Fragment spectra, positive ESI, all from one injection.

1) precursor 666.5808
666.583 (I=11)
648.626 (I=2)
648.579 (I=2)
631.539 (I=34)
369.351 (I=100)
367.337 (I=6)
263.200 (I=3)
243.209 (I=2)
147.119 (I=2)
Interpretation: Likely formula C44H72O3 ([M+NH4]+, ion C44H76NO3+). Class: Steroids and steroid derivatives. (p = 0.99). RT = 8.8 min.
Annotated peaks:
- m/z 367.337 C27H43+
- m/z 369.351 C27H45+
- m/z 666.583 C44H76NO3+ precursor
Structure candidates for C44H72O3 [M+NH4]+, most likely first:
- CCCCCc1ccc(CCCCCCCC(=O)OC2CCC3(C)C(=CCC4C3CCC3(C)C(C(C)CCCC(C)C)CCC43)C2)o1, p=0.11
- CCCCCc1cc(C)c(CCCCCCC(=O)OC2CCC3(C)C(=CCC4C3CCC3(C)C(C(C)CCCC(C)C)CCC43)C2)o1, p=0.05
- CCCc1cc(C)c(CCCCCCCCC(=O)OC2CCC3(C)C(=CCC4C3CCC3(C)C(C(C)CCCC(C)C)CCC43)C2)o1, p=0.05
- CCCCCCCc1cc(C)c(CCCCC(=O)OC2CCC3(C)C(=CCC4C3CCC3(C)C(C(C)CCCC(C)C)CCC43)C2)o1, p=0.05
- not listed, p=0.74

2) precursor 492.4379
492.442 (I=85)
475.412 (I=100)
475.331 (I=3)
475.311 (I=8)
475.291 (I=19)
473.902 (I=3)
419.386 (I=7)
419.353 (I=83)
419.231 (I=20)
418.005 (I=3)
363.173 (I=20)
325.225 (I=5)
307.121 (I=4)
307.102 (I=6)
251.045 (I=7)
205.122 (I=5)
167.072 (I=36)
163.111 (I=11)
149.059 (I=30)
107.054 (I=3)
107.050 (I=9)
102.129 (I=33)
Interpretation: Ion formula C31H58NO3+; adduct and structure open. Class: Fatty Acyls. (p = 1.00). RT = 8.2 min.
Annotated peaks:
- m/z 107.050 C7H7O+
- m/z 149.059 C9H9O2+
- m/z 163.111 C11H15O+
- m/z 205.122 C13H17O2+
- m/z 419.353 C27H47O3+ (loss of C4H11N)
- m/z 419.386 C28H51O2+ (loss of C3H7NO)
- m/z 475.412 C31H55O3+ (loss of NH3)
- m/z 492.442 C31H58NO3+ precursor

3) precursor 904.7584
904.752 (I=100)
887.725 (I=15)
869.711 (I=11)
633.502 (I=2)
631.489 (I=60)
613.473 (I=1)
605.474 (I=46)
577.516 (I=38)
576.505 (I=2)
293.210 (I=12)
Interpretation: Formula only (level 4): ion C55H102NO8+; adduct uncertain. RT = 9.1 min.
Annotated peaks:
- m/z 293.210 C18H29O3+
- m/z 577.516 C37H69O4+
- m/z 605.474 C37H65O6+
- m/z 631.489 C39H67O6+
- m/z 904.752 C55H102NO8+ precursor

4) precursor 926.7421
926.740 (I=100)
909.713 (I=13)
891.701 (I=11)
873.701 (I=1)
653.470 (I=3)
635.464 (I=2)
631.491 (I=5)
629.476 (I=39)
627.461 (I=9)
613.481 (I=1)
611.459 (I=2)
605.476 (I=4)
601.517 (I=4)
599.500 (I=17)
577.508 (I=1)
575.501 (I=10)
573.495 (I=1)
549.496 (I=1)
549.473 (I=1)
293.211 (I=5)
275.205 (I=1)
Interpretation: Ion formula C55H101NNaO8+; adduct and structure open. This ion alone may not settle the call. (p = 0.96). RT = 8.6 min.
Annotated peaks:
- m/z 627.461 C37H64NaO6+
- m/z 909.713 C55H98NaO8+ (loss of NH3)
- m/z 926.740 C55H101NNaO8+ precursor

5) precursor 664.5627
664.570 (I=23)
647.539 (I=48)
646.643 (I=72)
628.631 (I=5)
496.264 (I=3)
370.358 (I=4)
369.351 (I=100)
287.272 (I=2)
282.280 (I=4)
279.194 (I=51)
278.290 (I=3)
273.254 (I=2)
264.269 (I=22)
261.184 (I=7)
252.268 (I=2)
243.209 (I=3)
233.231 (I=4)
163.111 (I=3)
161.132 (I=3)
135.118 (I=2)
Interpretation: Ion formula C44H74NO3+; adduct and structure open. Class: Steroids and steroid derivatives. (p = 0.97). RT = 9.0 min.
Annotated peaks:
- m/z 261.184 C17H25O2+
- m/z 264.269 C18H34N+
- m/z 279.194 C17H27O3+
- m/z 369.351 C27H45+
- m/z 647.539 C44H71O3+ (loss of NH3)
- m/z 664.570 C44H74NO3+ precursor

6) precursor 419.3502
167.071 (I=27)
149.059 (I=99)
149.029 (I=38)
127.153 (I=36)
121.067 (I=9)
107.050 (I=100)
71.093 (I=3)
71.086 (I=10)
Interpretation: Ion formula C27H47O3+; adduct and structure open. Possibly formed in the source. (p = 0.99). RT = 8.2 min.
Annotated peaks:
- m/z 71.086 C5H11+
- m/z 107.050 C7H7O+
- m/z 149.059 C9H9O2+
- m/z 167.071 C9H11O3+

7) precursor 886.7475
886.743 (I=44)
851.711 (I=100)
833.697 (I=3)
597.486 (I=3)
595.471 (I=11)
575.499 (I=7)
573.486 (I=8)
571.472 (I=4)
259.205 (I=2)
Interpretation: Ion formula probably C55H100NO7+. RT = 8.9 min.
Annotated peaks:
- m/z 571.472 C37H63O4+
- m/z 573.486 C37H65O4+
- m/z 851.711 C55H95O6+ (loss of H2O + NH3)
- m/z 886.743 C55H100NO7+ precursor

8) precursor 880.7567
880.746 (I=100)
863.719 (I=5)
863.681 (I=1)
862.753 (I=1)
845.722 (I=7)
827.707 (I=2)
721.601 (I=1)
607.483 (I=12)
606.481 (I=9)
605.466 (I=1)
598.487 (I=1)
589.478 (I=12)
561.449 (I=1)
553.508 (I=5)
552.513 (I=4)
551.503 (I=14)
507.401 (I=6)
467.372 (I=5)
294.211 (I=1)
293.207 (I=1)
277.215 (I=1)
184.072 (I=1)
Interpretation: Ion formula C53H102NO8+; adduct and structure open. (p = 0.98). RT = 8.9 min.
Annotated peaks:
- m/z 277.215 C18H29O2+
- m/z 551.503 C35H67O4+
- m/z 721.601 C44H81O7+
- m/z 845.722 C53H97O7+ (loss of H2O + NH3)
- m/z 862.753 C53H100NO7+ (loss of H2O)

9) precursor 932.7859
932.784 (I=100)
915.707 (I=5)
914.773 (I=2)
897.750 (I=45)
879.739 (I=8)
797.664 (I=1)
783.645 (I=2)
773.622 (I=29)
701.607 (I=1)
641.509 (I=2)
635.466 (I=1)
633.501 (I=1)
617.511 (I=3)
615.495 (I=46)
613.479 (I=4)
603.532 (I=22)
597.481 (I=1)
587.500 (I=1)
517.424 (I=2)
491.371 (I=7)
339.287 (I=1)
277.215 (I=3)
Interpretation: The ion is best explained as C57H106NO8+. RT = 8.8 min.
Annotated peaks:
- m/z 277.215 C18H29O2+
- m/z 517.424 C33H57O4+
- m/z 603.532 C39H71O4+
- m/z 615.495 C39H67O5+
- m/z 617.511 C39H69O5+
- m/z 879.739 C57H99O6+ (loss of 2 H2O + NH3)
- m/z 897.750 C57H101O7+ (loss of H2O + NH3)
- m/z 932.784 C57H106NO8+ precursor

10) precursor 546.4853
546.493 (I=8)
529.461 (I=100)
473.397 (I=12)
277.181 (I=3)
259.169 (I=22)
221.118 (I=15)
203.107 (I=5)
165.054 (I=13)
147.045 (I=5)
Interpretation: Ion formula C35H64NO3+; adduct and structure open. (p = 1.00). RT = 8.4 min.
Annotated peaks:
- m/z 147.045 C9H7O2+
- m/z 165.054 C9H9O3+
- m/z 203.107 C13H15O2+
- m/z 221.118 C13H17O3+
- m/z 259.169 C17H23O2+
- m/z 473.397 C31H53O3+ (loss of C4H11N)
- m/z 529.461 C35H61O3+ (loss of NH3)
- m/z 546.493 C35H64NO3+ precursor

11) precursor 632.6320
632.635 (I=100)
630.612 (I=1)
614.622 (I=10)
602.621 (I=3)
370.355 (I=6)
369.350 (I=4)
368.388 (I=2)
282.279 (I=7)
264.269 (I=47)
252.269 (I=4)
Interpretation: Ion formula C42H82NO2+; adduct and structure open. Class: Sphingolipids. (p = 1.00). RT = 8.9 min.
Annotated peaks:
- m/z 252.269 C17H34N+
- m/z 264.269 C18H34N+
- m/z 282.279 C18H36NO+
- m/z 602.621 C41H80NO+ (loss of CH2O)
- m/z 614.622 C42H80NO+ (loss of H2O)
- m/z 632.635 C42H82NO2+ precursor

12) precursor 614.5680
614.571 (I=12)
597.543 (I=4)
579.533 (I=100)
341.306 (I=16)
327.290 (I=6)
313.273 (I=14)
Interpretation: Ion formula probably C37H76NO5+. RT = 8.5 min.
Annotated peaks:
- m/z 313.273 C19H37O3+
- m/z 327.290 C20H39O3+
- m/z 341.306 C21H41O3+
- m/z 579.533 C37H71O4+ (loss of H2O + NH3)
- m/z 597.543 C37H73O5+ (loss of NH3)
- m/z 614.571 C37H76NO5+ precursor

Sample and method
Organism or sample type: Rattus norvegicus
Time: 52 weeks of diet
Genotype: high capacity runner
Treatment: caloric restriction 40%
Method: reversed phase LC-QTOF
Feeding state: Fed
Material: plasma
Data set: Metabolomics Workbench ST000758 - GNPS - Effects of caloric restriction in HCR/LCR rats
